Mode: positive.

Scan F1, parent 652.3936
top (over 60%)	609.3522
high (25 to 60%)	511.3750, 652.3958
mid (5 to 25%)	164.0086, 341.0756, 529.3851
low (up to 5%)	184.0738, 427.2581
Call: Ion C33H60NNaO8P+, likely [M+Na]+ of C33H60NO8P; structure open. Likely class: Glycerophospholipids. Eluted at 28.8 min.
Peak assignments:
- 652.3958 C33H60NNaO8P+ (precursor)
- 609.3522 C31H55NaO8P+
- 511.3750 C31H52NaO4+
- 341.0756 C13H19NaO7P+
- 164.0086 C2H8NNaO4P+

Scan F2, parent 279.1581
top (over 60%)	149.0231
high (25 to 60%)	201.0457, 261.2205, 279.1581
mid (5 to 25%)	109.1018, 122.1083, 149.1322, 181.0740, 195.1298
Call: Ion C16H23O4+, likely [M+H]+ of C16H22O4; structure open. Likely class: Benzene and substituted derivatives. Eluted at 29.7 min.
Peak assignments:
- 279.1581 C16H23O4+ (precursor)
- 149.1322 C11H17+
- 149.0231 C8H5O3+
- 109.1018 C8H13+
Structure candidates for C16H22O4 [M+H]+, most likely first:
- Dibutyl phthalate, CCCCOC(=O)c1ccccc1C(=O)OCCCC: 0.28
- Octyl hydrogen phthalate, CCCCCCCCOC(=O)c1ccccc1C(=O)O: 0.07
- Diisobutyl phthalate, CC(C)COC(=O)c1ccccc1C(=O)OCC(C)C: 0.06
- MEHP, CCCCC(CC)COC(=O)c1ccccc1C(=O)O: 0.04
- not listed: 0.55

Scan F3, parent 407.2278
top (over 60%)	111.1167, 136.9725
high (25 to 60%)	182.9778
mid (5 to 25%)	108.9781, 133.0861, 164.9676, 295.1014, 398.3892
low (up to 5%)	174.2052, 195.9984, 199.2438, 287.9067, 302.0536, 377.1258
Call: Ion C20H39O4S2+, likely [M+H]+ of C20H38O4S2; structure open. Eluted at 30.6 min.
Peak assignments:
- 182.9778 C4H7O4S2+
- 164.9676 C4H5O3S2+
- 136.9725 C3H5O2S2+
- 111.1167 C8H15+
- 108.9781 C2H5OS2+
Structure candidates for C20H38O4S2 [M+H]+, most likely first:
- CCCCC(CC)COC(=O)CSSCC(=O)OCC(CC)CCCC: 0.26
- CC(C)CCCCCOC(=O)CSSCC(=O)OCCCCCC(C)C: 0.12
- octyl 2-[(2-octoxy-2-oxoethyl)disulfanyl]acetate, CCCCCCCCOC(=O)CSSCC(=O)OCCCCCCCC: 0.06
- not listed: 0.56

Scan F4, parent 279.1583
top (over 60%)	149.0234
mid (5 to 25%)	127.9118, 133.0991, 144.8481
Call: Ion C16H23O4+, likely [M+H]+ of C16H22O4; structure open. Likely class: Benzene and substituted derivatives. Eluted at 33.1 min.
Peak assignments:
- 149.0234 C8H5O3+
Structure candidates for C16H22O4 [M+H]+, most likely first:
- Dibutyl phthalate, CCCCOC(=O)c1ccccc1C(=O)OCCCC: 0.30
- Diisobutyl phthalate, CC(C)COC(=O)c1ccccc1C(=O)OCC(C)C: 0.08
- Octyl hydrogen phthalate, CCCCCCCCOC(=O)c1ccccc1C(=O)O: 0.05
- not listed: 0.57

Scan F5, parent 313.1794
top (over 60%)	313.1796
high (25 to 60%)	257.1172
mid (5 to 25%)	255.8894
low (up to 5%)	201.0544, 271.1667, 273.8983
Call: The ion is C20H25O3+. Eluted at 33.3 min.
Peak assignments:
- 313.1796 C20H25O3+ (precursor)
- 257.1172 C16H17O3+
- 201.0544 C12H9O3+

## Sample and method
Species: Papio anubis
Acquired on: LTQ Orbitrap Velos (Thermo Scientific)
Material: fetal cardiac tissue
Study: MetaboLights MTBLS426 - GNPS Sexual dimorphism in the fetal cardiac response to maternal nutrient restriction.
